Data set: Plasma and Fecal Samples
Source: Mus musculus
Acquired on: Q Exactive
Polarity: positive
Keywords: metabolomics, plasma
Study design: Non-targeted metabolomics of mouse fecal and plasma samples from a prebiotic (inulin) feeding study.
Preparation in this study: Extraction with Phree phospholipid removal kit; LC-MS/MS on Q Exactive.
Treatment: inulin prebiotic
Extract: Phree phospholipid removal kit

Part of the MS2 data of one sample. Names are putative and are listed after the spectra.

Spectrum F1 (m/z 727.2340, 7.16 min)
105.0705	4	C8H9+
121.0287	5	C7H5O2+
133.0652	6	C9H9O+
137.0599	14	C8H9O2+
157.0649	4	C11H9O+
161.0599	22	C10H9O2+
167.0704	2	C9H11O3+
175.0761	2	C11H11O2+
179.0473	2	C11H8NaO+
184.0500	2
185.0585	1	C10H10NaO2+
188.0827	2
189.0915	1	C12H13O2+
191.0704	6	C11H11O3+
193.0862	6	C11H13O3+
195.0418	5	C11H8NaO2+
204.0399	1
205.0474	8	C9H10NaO4+
210.0654	8	C12H11NaO2+•
211.0736	8	C12H12NaO2+
215.0683	5	C11H12NaO3+
317.0792	7	C18H14NaO4+
325.1047	6	C17H18NaO5+
333.0734	14	C18H14NaO5+
352.0933	1
353.2308	1
377.1000	2	C20H18NaO6+
392.1230	2
393.1288	2	C30H17O+
425.1238	2
530.1545	8	C28H27NaO9+•
531.1628	2	C28H28NaO9+ loss of C10H12O4
532.1689	1
589.2053	15	C31H34NaO10+ loss of C7H6O3
697.2164	1
727.2355	100	precursor
Spectrum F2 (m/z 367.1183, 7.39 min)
218.0727	5
219.0807	4	C16H11O+ loss of C5H8O5
220.0882	2
236.0833	4
246.0675	4
247.0755	5	C17H11O2+ loss of C4H8O4
248.0833	3
261.0912	15	C18H13O2+ loss of C3H6O4
264.0781	6
274.0625	2
276.0781	2
277.0858	3
278.0937	6
279.1017	3
289.0860	21	C19H13O3+ loss of C2H6O3
292.0729	7
293.0807	3
305.0809	3
307.0965	20	C19H15O4+ loss of C2H4O2
308.1044	3
317.0810	12	C20H13O4+ loss of CH6O2
320.0682	2
335.0915	100	C20H15O5+ loss of CH4O
336.0992	3
367.1178	12	precursor
Spectrum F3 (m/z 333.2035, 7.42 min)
79.0550	1	C6H7+
81.0705	2	C6H9+
93.0704	1	C7H9+
95.0860	2	C7H11+
99.0811	1
105.0703	1	C8H9+
107.0859	1	C8H11+
109.1018	1	C8H13+
119.0861	1	C9H11+
121.0654	1	C8H9O+
121.1019	1	C9H13+
123.0442	1	C7H7O2+
133.1015	1	C10H13+
135.1172	1	C10H15+ loss of C8H15NaO4
137.0600	12	C8H9O2+ loss of C10H21NaO2
145.1016	1	C11H13+ loss of C7H17NaO4
147.1173	1	C11H15+ loss of C7H15NaO4
149.0964	1	C10H13O+ loss of C8H17NaO3
167.0706	14	C9H11O3+ loss of C9H19NaO
167.1071	1	C10H15O2+ loss of C8H15NaO2
173.1332	1
195.0993	1	C9H16NaO3+ loss of C9H14O
211.0751	1
213.1287	1
269.1906	2
271.0971	1
273.1832	2	C16H26NaO2+ loss of C2H4O2
279.2323	1
280.2363	1
287.2002	1	C17H28NaO2+ loss of CH2O2
288.0992	6
297.1843	1
301.1086	1
303.1220	1
315.1940	10	C18H28NaO3+ loss of H2O
333.2040	100	precursor
Spectrum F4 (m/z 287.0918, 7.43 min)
119.0495	4	C8H7O+ loss of C8H8O4
123.0443	2
147.0442	46	C9H7O2+ loss of C7H8O3
167.0340	65	C8H7O4+ loss of C8H8O
185.0446	3
287.0916	100	precursor
Spectrum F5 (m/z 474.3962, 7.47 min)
79.0549	3	C6H7+
81.0707	6	C6H9+
83.0862	3	C6H11+
88.1128	3
93.0704	6	C7H9+
95.0862	10	C7H11+
99.0811	4	C6H11O+
105.0704	3	C8H9+
107.0861	8	C8H11+
109.1016	10	C8H13+
119.0858	6	C9H11+
121.1016	8	C9H13+
123.0811	3	C8H11O+
123.1173	5	C9H15+
127.1124	3	C8H15O+
133.1016	6	C10H13+
135.0808	10	C9H11O+
135.1170	9	C10H15+
145.1016	3	C11H13+
147.1172	7	C11H15+
149.0964	6	C10H13O+
149.1328	3	C11H17+
159.1170	4	C12H15+
160.0973	8	C7H14NO3+
161.1328	6	C12H17+
163.1123	3	C11H15O+
175.1124	3	C12H15O+
175.1486	5	C13H19+
203.1435	4	C14H19O+
203.1803	4	C15H23+
205.1589	4	C14H21O+
251.1639	7	C15H23O3+
421.3469	3	C30H45O+ loss of 2 H2O + NH3
430.3669	3
456.3842	12	C30H50NO2+ loss of H2O
474.3944	100	precursor
Spectrum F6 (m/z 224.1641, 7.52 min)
87.0447	15	C4H7O2+ loss of C9H15N
94.0658	5	C6H8N+ loss of C7H14O2
108.0814	4
112.0762	6	C6H10NO+ loss of C7H12O
113.9642	13
126.0224	3
131.9745	3
138.1283	3
141.9587	11
159.9695	12
164.1436	16	C11H18N+ loss of C2H4O2
182.1542	100	C11H20NO+ loss of C2H2O
206.1540	11	C13H20NO+ loss of H2O
224.1647	57	precursor
Spectrum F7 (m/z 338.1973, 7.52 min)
99.0810	5	C6H11O+
148.0761	3
158.0965	2
171.1382	100	C10H19O2+ loss of C8H9NO3
176.1070	5	C11H14NO+ loss of C7H14O4
204.1024	10	C12H14NO2+ loss of C6H14O3
206.1539	3
222.1127	60	C12H16NO3+ loss of C6H12O2
224.1651	2
320.1865	3
338.1985	5	precursor
Spectrum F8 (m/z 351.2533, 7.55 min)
79.0549	26	C6H7+
81.0706	51	C6H9+
83.0862	16	C6H11+
91.0548	23	C7H7+
93.0705	37	C7H9+
95.0861	51	C7H11+
97.0653	10	C6H9O+
97.1017	10	C7H13+
99.0810	44	C6H11O+
105.0703	26	C8H9+
107.0860	28	C8H11+
109.1016	24	C8H13+
119.0858	32	C9H11+
121.1015	20	C9H13+
123.1171	8	C9H15+
125.0964	8	C8H13O+
131.0856	9	C10H11+
133.1014	28	C10H13+
135.1170	20	C10H15+
145.1013	10	C11H13+
147.1169	24	C11H15+
149.1326	16	C11H17+
151.1119	19	C10H15O+
161.1326	31	C12H17+ loss of C9H18O4
163.1119	8	C11H15O+ loss of C10H20O3
171.1168	9	C13H15+ loss of C8H20O4
175.1483	14
179.1432	10	C12H19O+ loss of C9H16O3
185.1327	8	C14H17+ loss of C7H18O4
231.2109	9
241.1952	12
249.2217	8
259.2057	29
277.2163	47	C18H29O2+ loss of C3H6O2
319.0966	22
351.2532	100	precursor

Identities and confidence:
F1 (727.2340): Ion C38H40NaO13+, likely [M+Na]+ of C38H40O13; structure open. Estimated probability 0.98.
F2 (367.1183): Ion C21H19O6+, likely [M+H]+ of C21H18O6; structure open. Estimated probability 0.79.
F3 (333.2035): Ion C18H30NaO4+, likely [M+Na]+ of C18H30O4; structure open. Estimated probability 0.91.
F4 (287.0918): Level 2: Sakuranetin | C16H14O5 | [M+H]+ | COc1cc(O)c2c(c1)OC(c1ccc(O)cc1)CC2=O
F5 (474.3962): The ion is C30H52NO3+. Estimated probability 1.00.
F6 (224.1641): The ion is C13H22NO2+. Estimated probability 0.98.
F7 (338.1973): Ion C18H28NO5+, likely [M+H]+ of C18H27NO5; structure open. Estimated probability 0.71.
F8 (351.2533): Level 3: related to FA 18:3;O, with +C3H4O (+56.0262 Da). 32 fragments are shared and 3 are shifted. That gives C21H34O4 ([M+H]+). The link is tentative.
